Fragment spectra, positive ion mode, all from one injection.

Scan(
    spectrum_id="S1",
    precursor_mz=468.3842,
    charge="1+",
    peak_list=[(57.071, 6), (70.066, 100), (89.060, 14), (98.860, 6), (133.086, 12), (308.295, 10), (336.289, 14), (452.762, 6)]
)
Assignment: Unknown. RT 7.1 min.

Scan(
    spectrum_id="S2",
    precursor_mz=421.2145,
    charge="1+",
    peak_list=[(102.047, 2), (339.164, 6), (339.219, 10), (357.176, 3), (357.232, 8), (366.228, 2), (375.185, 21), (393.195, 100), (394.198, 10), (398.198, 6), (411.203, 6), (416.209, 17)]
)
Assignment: Unassigned. RT 7.0 min.

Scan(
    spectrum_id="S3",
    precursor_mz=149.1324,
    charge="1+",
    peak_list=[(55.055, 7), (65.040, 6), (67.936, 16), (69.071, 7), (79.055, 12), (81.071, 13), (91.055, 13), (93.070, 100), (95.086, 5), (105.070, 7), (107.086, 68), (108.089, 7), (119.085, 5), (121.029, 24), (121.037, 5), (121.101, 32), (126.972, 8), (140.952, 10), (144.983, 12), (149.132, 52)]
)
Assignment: The ion is C11H17+. RT 7.4 min.
Peak assignments: 55.055 C4H7+ (C7H10 lost); 65.040 C5H5+ (C6H12 lost); 69.071 C5H9+ (C6H8 lost); 79.055 C6H7+ (C5H10 lost); 81.071 C6H9+ (C5H8 lost); 91.055 C7H7+ (C4H10 lost); 93.070 C7H9+ (C4H8 lost); 95.086 C7H11+ (C4H6 lost); 105.070 C8H9+ (C3H8 lost); 107.086 C8H11+ (C3H6 lost); 121.101 C9H13+ (C2H4 lost); 149.132 precursor

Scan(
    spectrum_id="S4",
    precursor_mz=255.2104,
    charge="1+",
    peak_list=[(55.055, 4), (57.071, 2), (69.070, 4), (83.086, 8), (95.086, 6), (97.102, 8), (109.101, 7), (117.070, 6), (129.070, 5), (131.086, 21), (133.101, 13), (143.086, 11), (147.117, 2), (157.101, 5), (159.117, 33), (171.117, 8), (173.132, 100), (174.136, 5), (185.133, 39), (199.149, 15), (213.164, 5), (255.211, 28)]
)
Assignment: The ion is C19H27+. RT 7.0 min.
Chance of each structure: 18-Norabieta-8,11,13-trien-4-ol, CC(C)c1ccc2c(c1)CCC1C(C)(O)CCCC21C as [M+H-H2O]+: 33%; C=C1CCCC2(C)c3ccc(C(C)C)cc3CCC12 as [M+H]+: 17%; CC1=CCC2(C)c3ccc(C(C)C)cc3CCC2C1 as [M+H]+: 4%; other: 46%
Peak assignments: 55.055 C4H7+; 69.070 C5H9+; 83.086 C6H11+; 95.086 C7H11+; 97.102 C7H13+; 109.101 C8H13+; 117.070 C9H9+; 129.070 C10H9+; 131.086 C10H11+; 133.101 C10H13+; 143.086 C11H11+; 157.101 C12H13+ (C7H14 lost); 159.117 C12H15+ (C7H12 lost); 171.117 C13H15+ (C6H12 lost); 173.132 C13H17+ (C6H10 lost); 185.133 C14H17+ (C5H10 lost); 199.149 C15H19+ (C4H8 lost); 213.164 C16H21+ (C3H6 lost); 255.211 precursor

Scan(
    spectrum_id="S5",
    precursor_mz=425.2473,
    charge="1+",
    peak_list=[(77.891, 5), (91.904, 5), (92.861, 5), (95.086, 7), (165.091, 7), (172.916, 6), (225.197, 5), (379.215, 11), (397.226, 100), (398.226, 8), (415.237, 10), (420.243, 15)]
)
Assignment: Unassigned. RT 7.8 min.

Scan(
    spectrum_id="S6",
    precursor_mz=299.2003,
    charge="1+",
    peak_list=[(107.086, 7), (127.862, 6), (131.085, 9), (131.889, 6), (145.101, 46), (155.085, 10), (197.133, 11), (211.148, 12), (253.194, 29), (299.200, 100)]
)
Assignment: The ion is C20H27O2+. Class: Prenol lipids. RT 7.4 min.
Chance of each structure for C20H28O3 [M+H-H2O]+: CC(C)(O)c1ccc2c(c1)CCC1C(C)(C(=O)O)CCCC21C: 30%; CC(C)c1ccc2c(c1)C(O)CC1C(C)(C(=O)O)CCCC21C: 11%; other: 59%
Peak assignments: 107.086 C8H11+; 131.085 C10H11+; 145.101 C11H13+; 155.085 C12H11+; 197.133 C15H17+; 211.148 C16H19+ (C4H8O2 lost); 253.194 C19H25+ (CH2O2 lost); 299.200 precursor

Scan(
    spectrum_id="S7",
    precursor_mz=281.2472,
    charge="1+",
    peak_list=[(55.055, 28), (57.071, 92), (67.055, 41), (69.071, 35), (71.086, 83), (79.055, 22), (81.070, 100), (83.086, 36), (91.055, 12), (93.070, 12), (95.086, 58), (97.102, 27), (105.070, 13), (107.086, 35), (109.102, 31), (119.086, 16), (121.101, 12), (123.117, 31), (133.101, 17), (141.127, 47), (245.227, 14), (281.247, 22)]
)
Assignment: The ion is C18H33O2+. RT 7.1 min.
Peak assignments: 55.055 C4H7+; 57.071 C4H9+; 67.055 C5H7+; 69.071 C5H9+; 71.086 C5H11+; 79.055 C6H7+; 81.070 C6H9+; 83.086 C6H11+; 91.055 C7H7+; 93.070 C7H9+; 95.086 C7H11+; 97.102 C7H13+; 105.070 C8H9+; 107.086 C8H11+; 109.102 C8H13+; 119.086 C9H11+; 121.101 C9H13+; 123.117 C9H15+; 133.101 C10H13+; 141.127 C9H17O+; 245.227 C18H29+ (2 H2O lost); 281.247 precursor

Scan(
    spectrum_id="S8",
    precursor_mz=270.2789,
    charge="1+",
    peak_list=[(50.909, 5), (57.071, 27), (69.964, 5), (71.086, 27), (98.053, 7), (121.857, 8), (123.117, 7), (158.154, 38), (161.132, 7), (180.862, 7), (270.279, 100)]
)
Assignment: C17H36NO+; most likely C17H35NO as [M+H]+. No structure assigned. RT 7.8 min.
Chance of each structure for C17H35NO [M+H]+: N,N-bis(2-ethylhexyl)formamide, CCCCC(CC)CN(C=O)CC(CC)CCCC: 28%; N,N-dioctylformamide, CCCCCCCCN(C=O)CCCCCCCC: 6%; N-octylnonanamide, CCCCCCCCNC(=O)CCCCCCCC: 4%; other: 62%
Peak assignments: 57.071 C4H9+; 71.086 C5H11+; 123.117 C9H15+; 158.154 C9H20NO+; 270.279 precursor

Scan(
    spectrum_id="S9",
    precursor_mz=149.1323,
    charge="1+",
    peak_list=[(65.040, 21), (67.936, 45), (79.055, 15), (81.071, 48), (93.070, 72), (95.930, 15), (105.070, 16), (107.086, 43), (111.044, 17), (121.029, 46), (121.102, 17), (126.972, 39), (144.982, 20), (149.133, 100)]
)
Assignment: The ion is C11H17+. RT 7.9 min.
Peak assignments: 65.040 C5H5+ (C6H12 lost); 79.055 C6H7+ (C5H10 lost); 81.071 C6H9+ (C5H8 lost); 93.070 C7H9+ (C4H8 lost); 105.070 C8H9+ (C3H8 lost); 107.086 C8H11+ (C3H6 lost); 121.102 C9H13+ (C2H4 lost); 149.133 precursor

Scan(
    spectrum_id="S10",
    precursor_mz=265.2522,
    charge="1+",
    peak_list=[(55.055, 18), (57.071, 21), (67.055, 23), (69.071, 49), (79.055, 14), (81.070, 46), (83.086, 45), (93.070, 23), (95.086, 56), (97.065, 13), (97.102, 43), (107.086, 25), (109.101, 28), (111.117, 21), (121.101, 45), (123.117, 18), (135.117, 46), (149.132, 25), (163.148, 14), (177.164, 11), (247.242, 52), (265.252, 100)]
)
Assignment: Lipid FA 18:1 (C18H34O2, [M+H-H2O]+), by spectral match. RT 7.9 min.
Peak assignments: 55.055 C4H7+; 57.071 C4H9+; 67.055 C5H7+; 69.071 C5H9+; 79.055 C6H7+; 81.070 C6H9+; 83.086 C6H11+; 93.070 C7H9+; 95.086 C7H11+; 97.065 C6H9O+; 97.102 C7H13+; 107.086 C8H11+; 109.101 C8H13+; 111.117 C8H15+; 121.101 C9H13+; 123.117 C9H15+; 135.117 C10H15+; 149.132 C11H17+; 163.148 C12H19+; 177.164 C13H21+ (C5H12O lost); 247.242 C18H31+ (H2O lost); 265.252 precursor

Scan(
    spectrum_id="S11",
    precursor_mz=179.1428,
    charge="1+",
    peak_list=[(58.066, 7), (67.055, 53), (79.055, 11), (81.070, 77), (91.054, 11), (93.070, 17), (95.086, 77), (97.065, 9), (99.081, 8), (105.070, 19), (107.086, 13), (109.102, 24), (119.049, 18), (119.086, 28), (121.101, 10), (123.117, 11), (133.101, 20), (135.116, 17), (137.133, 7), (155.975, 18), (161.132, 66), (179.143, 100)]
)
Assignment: The ion is C12H19O+. RT 7.1 min.
Peak assignments: 67.055 C5H7+; 79.055 C6H7+; 81.070 C6H9+ (C6H10O lost); 91.054 C7H7+ (C5H12O lost); 93.070 C7H9+ (C5H10O lost); 95.086 C7H11+ (C5H8O lost); 97.065 C6H9O+ (C6H10 lost); 99.081 C6H11O+ (C6H8 lost); 105.070 C8H9+ (C4H10O lost); 107.086 C8H11+ (C4H8O lost); 109.102 C8H13+ (C4H6O lost); 119.086 C9H11+ (C3H8O lost); 121.101 C9H13+ (C3H6O lost); 123.117 C9H15+ (C3H4O lost); 133.101 C10H13+ (C2H6O lost); 135.116 C10H15+ (C2H4O lost); 137.133 C10H17+ (C2H2O lost); 161.132 C12H17+ (H2O lost); 179.143 precursor

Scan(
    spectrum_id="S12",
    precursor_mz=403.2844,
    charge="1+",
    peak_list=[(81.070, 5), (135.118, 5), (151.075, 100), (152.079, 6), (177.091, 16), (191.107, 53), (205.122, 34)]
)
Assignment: The ion is C25H39O4+. RT 7.1 min.
Peak assignments: 81.070 C6H9+; 135.118 C10H15+; 151.075 C9H11O2+; 177.091 C11H13O2+; 191.107 C12H15O2+; 205.122 C13H17O2+

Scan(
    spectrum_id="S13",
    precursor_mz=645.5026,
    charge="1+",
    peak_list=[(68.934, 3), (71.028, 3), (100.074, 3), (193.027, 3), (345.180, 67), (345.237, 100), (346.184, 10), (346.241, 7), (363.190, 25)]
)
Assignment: Not annotated. RT 7.0 min.

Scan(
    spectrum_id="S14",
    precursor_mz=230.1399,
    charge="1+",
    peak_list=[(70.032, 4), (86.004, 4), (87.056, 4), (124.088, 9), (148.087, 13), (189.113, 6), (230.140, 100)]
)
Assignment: The ion is C12H16N5+. RT 7.2 min.
Peak assignments: 124.088 C6H10N3+; 148.087 C8H10N3+ (C4H6N2 lost); 189.113 C10H13N4+ (C2H3N lost); 230.140 precursor

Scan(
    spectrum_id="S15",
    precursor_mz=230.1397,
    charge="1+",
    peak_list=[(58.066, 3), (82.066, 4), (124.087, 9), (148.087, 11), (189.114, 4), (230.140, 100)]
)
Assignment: The ion is C12H16N5+. RT 7.7 min.
Peak assignments: 58.066 C3H8N+; 82.066 C5H8N+; 124.087 C6H10N3+; 148.087 C8H10N3+ (C4H6N2 lost); 189.114 C10H13N4+ (C2H3N lost); 230.140 precursor

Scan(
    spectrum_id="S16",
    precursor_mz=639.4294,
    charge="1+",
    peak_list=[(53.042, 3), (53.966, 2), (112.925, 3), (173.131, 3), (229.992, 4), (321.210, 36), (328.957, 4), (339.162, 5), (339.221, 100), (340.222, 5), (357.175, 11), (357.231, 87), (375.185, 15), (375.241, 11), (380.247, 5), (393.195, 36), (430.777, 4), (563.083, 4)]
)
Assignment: Unknown. RT 7.0 min.

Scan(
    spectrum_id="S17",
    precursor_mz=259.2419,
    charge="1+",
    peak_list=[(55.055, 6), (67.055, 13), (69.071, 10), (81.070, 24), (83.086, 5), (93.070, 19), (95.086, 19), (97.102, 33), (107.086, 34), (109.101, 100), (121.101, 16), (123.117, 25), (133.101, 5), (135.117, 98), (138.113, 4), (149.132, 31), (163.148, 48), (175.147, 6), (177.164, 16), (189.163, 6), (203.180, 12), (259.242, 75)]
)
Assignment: The ion is C19H31+. RT 7.8 min.
Peak assignments: 55.055 C4H7+; 67.055 C5H7+; 69.071 C5H9+; 81.070 C6H9+; 83.086 C6H11+; 93.070 C7H9+; 95.086 C7H11+; 97.102 C7H13+; 107.086 C8H11+; 109.101 C8H13+; 121.101 C9H13+; 123.117 C9H15+; 133.101 C10H13+; 135.117 C10H15+; 149.132 C11H17+; 163.148 C12H19+ (C7H12 lost); 177.164 C13H21+ (C6H10 lost); 203.180 C15H23+ (C4H8 lost); 259.242 precursor

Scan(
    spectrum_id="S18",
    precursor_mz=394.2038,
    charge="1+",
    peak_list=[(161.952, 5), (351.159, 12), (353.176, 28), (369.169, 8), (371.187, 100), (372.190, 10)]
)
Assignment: Unassigned. RT 7.1 min.

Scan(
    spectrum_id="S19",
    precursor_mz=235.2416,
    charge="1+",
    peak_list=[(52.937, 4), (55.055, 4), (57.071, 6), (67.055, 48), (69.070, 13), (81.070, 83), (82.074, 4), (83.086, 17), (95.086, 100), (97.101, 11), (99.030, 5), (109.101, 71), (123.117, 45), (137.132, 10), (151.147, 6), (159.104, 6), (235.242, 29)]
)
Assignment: The ion is C17H31+. RT 7.1 min.
Chance of each structure: heptadeca-8,10-dien-7-ol, CCCCCCC=CC=CC(O)CCCCCC as [M+H-H2O]+: 12%; heptadeca-9,11-dien-8-ol, CCCCCC=CC=CC(O)CCCCCCC as [M+H-H2O]+: 12%; heptadeca-7,9-dien-6-ol, CCCCCCCC=CC=CC(O)CCCCC as [M+H-H2O]+: 12%; 3Z,6Z,9Z-Heptadecatriene, CCC=CCC=CCC=CCCCCCCC as [M+H]+: 8%; other: 56%
Peak assignments: 55.055 C4H7+; 57.071 C4H9+; 67.055 C5H7+; 69.070 C5H9+; 81.070 C6H9+; 83.086 C6H11+; 95.086 C7H11+; 97.101 C7H13+; 109.101 C8H13+; 123.117 C9H15+; 137.132 C10H17+ (C7H14 lost); 151.147 C11H19+ (C6H12 lost); 235.242 precursor

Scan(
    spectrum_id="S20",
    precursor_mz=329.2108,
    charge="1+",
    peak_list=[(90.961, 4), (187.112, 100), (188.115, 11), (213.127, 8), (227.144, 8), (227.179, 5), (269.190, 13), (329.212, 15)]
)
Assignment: C21H29O3+; most likely C21H28O3 as [M+H]+. No structure assigned. Class: Prenol lipids. RT 7.0 min.
Chance of each structure for C21H28O3 [M+H]+: methyl 7-oxodehydroabietate, COC(=O)C1(C)CCCC2(C)c3ccc(C(C)C)cc3C(=O)CC12: 49%; COC(=O)C1(C)CCCC2(C)c3cc(O)c(C(C)C)cc3C=CC12: 14%; C=C(C)c1cc(O)cc2c1CCC1C(C)(C(=O)OC)CCCC21C: 6%; other: 31%
Peak assignments: 187.112 C13H15O+; 213.127 C15H17O+; 227.144 C16H19O+; 227.179 C17H23+; 269.190 C19H25O+ (C2H4O2 lost); 329.212 precursor

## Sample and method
Organism or sample type: Rattus norvegicus
Instrument: Q Exactive
Study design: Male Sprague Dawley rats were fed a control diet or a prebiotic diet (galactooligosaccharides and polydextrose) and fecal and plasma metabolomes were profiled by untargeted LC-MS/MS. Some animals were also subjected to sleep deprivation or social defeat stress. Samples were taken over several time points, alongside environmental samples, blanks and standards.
This injection: latitude and longitude as deposited: 42.06 N, 87.67 W; time: time point 2; treatment: prebiotic diet (GOS and polydextrose); extract: methanol-water methanol-water (1:1); material: feces; strain: Sprague Dawley; method: C18 reverse phase, positive mode, Q Exactive
Dataset: ONR Primary - Stool and Plasma
Repository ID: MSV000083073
